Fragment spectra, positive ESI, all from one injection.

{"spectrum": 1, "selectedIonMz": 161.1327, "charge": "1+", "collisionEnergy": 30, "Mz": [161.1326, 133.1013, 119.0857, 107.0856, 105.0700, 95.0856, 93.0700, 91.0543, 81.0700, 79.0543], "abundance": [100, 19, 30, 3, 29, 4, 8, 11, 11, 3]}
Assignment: Composition C12H17+; not identified further. Eluted at 11.6 min.
Peak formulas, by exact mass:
- 79.0543: C6H7+ (C6H10 lost)
- 81.0700: C6H9+ (C6H8 lost)
- 91.0543: C7H7+ (C5H10 lost)
- 93.0700: C7H9+ (C5H8 lost)
- 95.0856: C7H11+ (C5H6 lost)
- 105.0700: C8H9+ (C4H8 lost)
- 107.0856: C8H11+ (C4H6 lost)
- 119.0857: C9H11+ (C3H6 lost)
- 133.1013: C10H13+ (C2H4 lost)
- 161.1326: C12H17+ precursor

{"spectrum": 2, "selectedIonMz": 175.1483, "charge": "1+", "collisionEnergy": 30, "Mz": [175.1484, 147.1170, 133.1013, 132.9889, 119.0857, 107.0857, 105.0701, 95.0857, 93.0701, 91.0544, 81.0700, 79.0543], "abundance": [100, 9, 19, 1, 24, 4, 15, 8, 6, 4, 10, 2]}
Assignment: Composition C13H19+; not identified further. Eluted at 11.7 min.
Peak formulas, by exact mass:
- 79.0543: C6H7+ (C7H12 lost)
- 81.0700: C6H9+ (C7H10 lost)
- 91.0544: C7H7+ (C6H12 lost)
- 93.0701: C7H9+ (C6H10 lost)
- 95.0857: C7H11+ (C6H8 lost)
- 105.0701: C8H9+ (C5H10 lost)
- 107.0857: C8H11+ (C5H8 lost)
- 119.0857: C9H11+ (C4H8 lost)
- 133.1013: C10H13+ (C3H6 lost)
- 147.1170: C11H15+ (C2H4 lost)
- 175.1484: C13H19+ precursor

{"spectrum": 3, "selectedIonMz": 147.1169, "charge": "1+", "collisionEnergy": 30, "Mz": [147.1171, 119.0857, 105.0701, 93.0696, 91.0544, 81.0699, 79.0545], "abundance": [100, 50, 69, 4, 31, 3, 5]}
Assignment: Composition C11H15+; not identified further. Eluted at 11.7 min.
Peak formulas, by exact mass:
- 79.0545: C6H7+ (C5H8 lost)
- 81.0699: C6H9+ (C5H6 lost)
- 91.0544: C7H7+ (C4H8 lost)
- 93.0696: C7H9+ (C4H6 lost)
- 105.0701: C8H9+ (C3H6 lost)
- 119.0857: C9H11+ (C2H4 lost)
- 147.1171: C11H15+ precursor

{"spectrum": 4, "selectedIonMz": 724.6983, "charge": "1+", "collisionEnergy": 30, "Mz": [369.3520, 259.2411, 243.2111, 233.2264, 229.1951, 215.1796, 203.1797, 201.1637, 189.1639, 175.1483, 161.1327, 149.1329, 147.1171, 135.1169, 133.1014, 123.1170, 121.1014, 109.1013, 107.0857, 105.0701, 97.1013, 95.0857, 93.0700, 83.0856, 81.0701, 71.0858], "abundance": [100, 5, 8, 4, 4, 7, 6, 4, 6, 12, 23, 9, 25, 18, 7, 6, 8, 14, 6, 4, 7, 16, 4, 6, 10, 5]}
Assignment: Level 3: CE 22:1 | C49H86O2 | [M+NH4]+. Eluted at 11.7 min.
Peak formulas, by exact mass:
- 71.0858: C5H11+
- 81.0701: C6H9+
- 83.0856: C6H11+
- 93.0700: C7H9+
- 95.0857: C7H11+
- 97.1013: C7H13+
- 105.0701: C8H9+
- 107.0857: C8H11+
- 109.1013: C8H13+
- 121.1014: C9H13+
- 123.1170: C9H15+
- 133.1014: C10H13+
- 135.1169: C10H15+
- 147.1171: C11H15+
- 149.1329: C11H17+
- 161.1327: C12H17+
- 175.1483: C13H19+
- 189.1639: C14H21+
- 201.1637: C15H21+
- 203.1797: C15H23+
- 215.1796: C16H23+
- 229.1951: C17H25+
- 233.2264: C17H29+
- 243.2111: C18H27+
- 369.3520: C27H45+

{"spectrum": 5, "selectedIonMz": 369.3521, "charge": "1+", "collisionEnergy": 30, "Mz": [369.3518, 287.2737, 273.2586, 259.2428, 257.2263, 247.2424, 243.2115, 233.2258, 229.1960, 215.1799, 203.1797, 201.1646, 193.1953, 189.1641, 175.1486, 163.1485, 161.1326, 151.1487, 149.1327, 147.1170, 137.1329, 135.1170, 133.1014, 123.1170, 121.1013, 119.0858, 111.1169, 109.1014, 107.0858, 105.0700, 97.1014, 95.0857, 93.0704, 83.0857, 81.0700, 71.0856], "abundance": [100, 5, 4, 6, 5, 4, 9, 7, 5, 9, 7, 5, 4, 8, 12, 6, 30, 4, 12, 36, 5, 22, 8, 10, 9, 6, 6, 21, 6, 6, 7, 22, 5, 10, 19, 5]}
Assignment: Composition C27H45+; not identified further. Co-elutes with scan 4, which gives this ion as a fragment: possibly formed in the source. Eluted at 11.7 min.
Peak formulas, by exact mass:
- 71.0856: C5H11+
- 81.0700: C6H9+
- 83.0857: C6H11+
- 93.0704: C7H9+
- 95.0857: C7H11+
- 97.1014: C7H13+
- 105.0700: C8H9+
- 107.0858: C8H11+
- 109.1014: C8H13+
- 111.1169: C8H15+
- 119.0858: C9H11+
- 121.1013: C9H13+
- 123.1170: C9H15+
- 133.1014: C10H13+
- 135.1170: C10H15+
- 137.1329: C10H17+
- 147.1170: C11H15+
- 149.1327: C11H17+
- 151.1487: C11H19+
- 161.1326: C12H17+
- 163.1485: C12H19+
- 175.1486: C13H19+
- 189.1641: C14H21+
- 193.1953: C14H25+
- 201.1646: C15H21+
- 203.1797: C15H23+
- 215.1799: C16H23+
- 229.1960: C17H25+
- 233.2258: C17H29+
- 243.2115: C18H27+
- 247.2424: C18H31+
- 257.2263: C19H29+
- 259.2428: C19H31+
- 273.2586: C20H33+ (C7H12 lost)
- 287.2737: C21H35+ (C6H10 lost)
- 369.3518: C27H45+ precursor

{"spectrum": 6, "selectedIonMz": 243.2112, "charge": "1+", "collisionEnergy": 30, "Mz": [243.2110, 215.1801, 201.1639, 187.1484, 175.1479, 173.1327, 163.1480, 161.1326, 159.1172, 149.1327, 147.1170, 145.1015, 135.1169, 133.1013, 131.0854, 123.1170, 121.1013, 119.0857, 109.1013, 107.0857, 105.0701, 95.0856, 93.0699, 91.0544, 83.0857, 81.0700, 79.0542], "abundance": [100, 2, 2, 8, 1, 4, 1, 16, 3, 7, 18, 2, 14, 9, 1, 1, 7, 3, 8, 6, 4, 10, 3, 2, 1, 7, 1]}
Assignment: Composition C18H27+; not identified further. Eluted at 11.7 min.
Peak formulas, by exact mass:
- 79.0542: C6H7+
- 81.0700: C6H9+
- 83.0857: C6H11+
- 91.0544: C7H7+
- 93.0699: C7H9+
- 95.0856: C7H11+
- 105.0701: C8H9+
- 107.0857: C8H11+
- 109.1013: C8H13+
- 119.0857: C9H11+
- 121.1013: C9H13+
- 123.1170: C9H15+
- 131.0854: C10H11+
- 133.1013: C10H13+
- 135.1169: C10H15+
- 145.1015: C11H13+ (C7H14 lost)
- 147.1170: C11H15+ (C7H12 lost)
- 149.1327: C11H17+ (C7H10 lost)
- 159.1172: C12H15+ (C6H12 lost)
- 161.1326: C12H17+ (C6H10 lost)
- 163.1480: C12H19+ (C6H8 lost)
- 173.1327: C13H17+ (C5H10 lost)
- 175.1479: C13H19+ (C5H8 lost)
- 187.1484: C14H19+ (C4H8 lost)
- 201.1639: C15H21+ (C3H6 lost)
- 215.1801: C16H23+ (C2H4 lost)
- 243.2110: C18H27+ precursor

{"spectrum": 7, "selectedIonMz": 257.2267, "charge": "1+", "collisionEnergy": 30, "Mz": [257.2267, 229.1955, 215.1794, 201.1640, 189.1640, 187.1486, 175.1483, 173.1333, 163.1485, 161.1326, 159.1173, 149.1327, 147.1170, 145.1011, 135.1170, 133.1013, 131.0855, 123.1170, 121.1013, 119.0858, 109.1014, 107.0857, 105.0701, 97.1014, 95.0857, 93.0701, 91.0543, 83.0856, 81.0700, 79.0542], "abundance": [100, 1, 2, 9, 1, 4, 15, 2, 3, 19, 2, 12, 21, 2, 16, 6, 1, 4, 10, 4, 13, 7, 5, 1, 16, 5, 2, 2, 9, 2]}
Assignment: Composition C19H29+; not identified further. Class: Steroids and steroid derivatives. Eluted at 11.7 min.
Peak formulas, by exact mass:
- 79.0542: C6H7+
- 81.0700: C6H9+
- 83.0856: C6H11+
- 91.0543: C7H7+
- 93.0701: C7H9+
- 95.0857: C7H11+
- 97.1014: C7H13+
- 105.0701: C8H9+
- 107.0857: C8H11+
- 109.1014: C8H13+
- 119.0858: C9H11+
- 121.1013: C9H13+
- 123.1170: C9H15+
- 131.0855: C10H11+
- 133.1013: C10H13+
- 135.1170: C10H15+
- 145.1011: C11H13+
- 147.1170: C11H15+
- 149.1327: C11H17+
- 159.1173: C12H15+ (C7H14 lost)
- 161.1326: C12H17+ (C7H12 lost)
- 163.1485: C12H19+ (C7H10 lost)
- 173.1333: C13H17+ (C6H12 lost)
- 175.1483: C13H19+ (C6H10 lost)
- 187.1486: C14H19+ (C5H10 lost)
- 189.1640: C14H21+ (C5H8 lost)
- 201.1640: C15H21+ (C4H8 lost)
- 215.1794: C16H23+ (C3H6 lost)
- 229.1955: C17H25+ (C2H4 lost)
- 257.2267: C19H29+ precursor

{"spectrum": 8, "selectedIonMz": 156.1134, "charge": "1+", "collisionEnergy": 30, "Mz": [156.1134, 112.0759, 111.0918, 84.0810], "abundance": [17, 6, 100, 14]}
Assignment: Ion C7H14N3O+, likely [M+H]+ of C7H13N3O; structure open. Class: Carboxylic acids and derivatives. Eluted at 11.8 min.
Peak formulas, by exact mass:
- 84.0810: C5H10N+ (C2H4N2O lost)
- 111.0918: C6H11N2+ (CH3NO lost)
- 112.0759: C6H10NO+ (CH4N2 lost)
- 156.1134: C7H14N3O+ precursor

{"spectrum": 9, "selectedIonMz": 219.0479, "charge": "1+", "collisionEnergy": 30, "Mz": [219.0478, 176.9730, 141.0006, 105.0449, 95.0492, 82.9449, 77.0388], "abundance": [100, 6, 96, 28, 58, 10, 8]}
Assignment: Ion C12H11O2S+, likely [M+H]+ of C12H10O2S; structure open. Eluted at 12.3 min.
Peak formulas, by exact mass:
- 77.0388: C6H5+
- 95.0492: C6H7O+
- 141.0006: C6H5O2S+ (C6H6 lost)
- 219.0478: C12H11O2S+ precursor
Candidates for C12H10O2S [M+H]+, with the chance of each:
- Diphenylsulfone, O=S(=O)(c1ccccc1)c1ccccc1: 0.44
- other: 0.56

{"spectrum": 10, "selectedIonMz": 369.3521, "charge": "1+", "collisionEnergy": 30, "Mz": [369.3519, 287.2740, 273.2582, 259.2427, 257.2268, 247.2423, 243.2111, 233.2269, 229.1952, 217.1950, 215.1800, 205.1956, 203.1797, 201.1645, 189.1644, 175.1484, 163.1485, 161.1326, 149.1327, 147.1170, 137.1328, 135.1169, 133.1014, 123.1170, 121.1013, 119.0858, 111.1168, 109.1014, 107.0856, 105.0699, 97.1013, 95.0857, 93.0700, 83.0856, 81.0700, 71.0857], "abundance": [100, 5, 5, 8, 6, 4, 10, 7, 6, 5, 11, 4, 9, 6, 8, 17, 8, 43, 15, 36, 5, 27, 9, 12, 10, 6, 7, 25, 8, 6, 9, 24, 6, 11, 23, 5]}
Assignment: Composition C27H45+; not identified further. Class: Steroids and steroid derivatives. Eluted at 12.4 min.
Peak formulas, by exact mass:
- 71.0857: C5H11+
- 81.0700: C6H9+
- 83.0856: C6H11+
- 93.0700: C7H9+
- 95.0857: C7H11+
- 97.1013: C7H13+
- 105.0699: C8H9+
- 107.0856: C8H11+
- 109.1014: C8H13+
- 111.1168: C8H15+
- 119.0858: C9H11+
- 121.1013: C9H13+
- 123.1170: C9H15+
- 133.1014: C10H13+
- 135.1169: C10H15+
- 137.1328: C10H17+
- 147.1170: C11H15+
- 149.1327: C11H17+
- 161.1326: C12H17+
- 163.1485: C12H19+
- 175.1484: C13H19+
- 189.1644: C14H21+
- 201.1645: C15H21+
- 203.1797: C15H23+
- 205.1956: C15H25+
- 215.1800: C16H23+
- 217.1950: C16H25+
- 229.1952: C17H25+
- 233.2269: C17H29+
- 243.2111: C18H27+
- 247.2423: C18H31+
- 257.2268: C19H29+
- 259.2427: C19H31+
- 273.2582: C20H33+ (C7H12 lost)
- 287.2740: C21H35+ (C6H10 lost)
- 369.3519: C27H45+ precursor

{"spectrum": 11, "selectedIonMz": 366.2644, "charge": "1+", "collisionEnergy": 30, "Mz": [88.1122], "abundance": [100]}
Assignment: Composition C21H36NO4+; not identified further. Eluted at 12.5 min.
Peak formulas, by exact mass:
- 88.1122: C5H14N+

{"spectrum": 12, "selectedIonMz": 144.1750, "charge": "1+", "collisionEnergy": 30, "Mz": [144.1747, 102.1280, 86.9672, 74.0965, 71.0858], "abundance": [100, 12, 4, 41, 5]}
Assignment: Ion C9H22N+, likely [M+H]+ of C9H21N; structure open. Class: Organonitrogen compounds. Eluted at 12.7 min.
Peak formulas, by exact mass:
- 71.0858: C5H11+ (C4H11N lost)
- 74.0965: C4H12N+ (C5H10 lost)
- 102.1280: C6H16N+ (C3H6 lost)
- 144.1747: C9H22N+ precursor

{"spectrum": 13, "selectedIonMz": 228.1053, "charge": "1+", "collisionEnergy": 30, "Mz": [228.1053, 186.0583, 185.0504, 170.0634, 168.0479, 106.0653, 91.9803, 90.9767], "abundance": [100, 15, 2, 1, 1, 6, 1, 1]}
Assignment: Formula only (level 4): C11H17NO2S, [M+H]+. Eluted at 12.7 min.
Peak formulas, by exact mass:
- 91.9803: CH2NO2S+
- 106.0653: C7H8N+
- 168.0479: C8H10NOS+ (C3H8O lost)
- 170.0634: C8H12NOS+ (C3H6O lost)
- 185.0504: C8H11NO2S+•
- 186.0583: C8H12NO2S+ (C3H6 lost)
- 228.1053: C11H18NO2S+ precursor

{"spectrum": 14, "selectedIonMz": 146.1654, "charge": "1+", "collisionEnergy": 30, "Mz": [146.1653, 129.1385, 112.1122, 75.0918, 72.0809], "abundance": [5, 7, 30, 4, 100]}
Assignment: spermidine, NCCCCNCCCN; C7H19N3, [M+H]+. No standard was run. Class: Organonitrogen compounds. Eluted at 12.7 min.
Peak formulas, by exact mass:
- 72.0809: C4H10N+ from *CCCCN
- 75.0918: C3H11N2+ (C4H9N lost)
- 129.1385: C7H17N2+ (NH3 lost)
- 146.1653: C7H20N3+ precursor
Candidates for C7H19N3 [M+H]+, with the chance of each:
- spermidine, NCCCCNCCCN: 0.91
- other: 0.09

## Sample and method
Source: Arabidopsis thaliana
Acquired on: Thermo Q Exactive HF hybrid Orbitrap
Sample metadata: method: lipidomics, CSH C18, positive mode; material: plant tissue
Dataset: Arabidopsis Nit1 knockout metabolomics
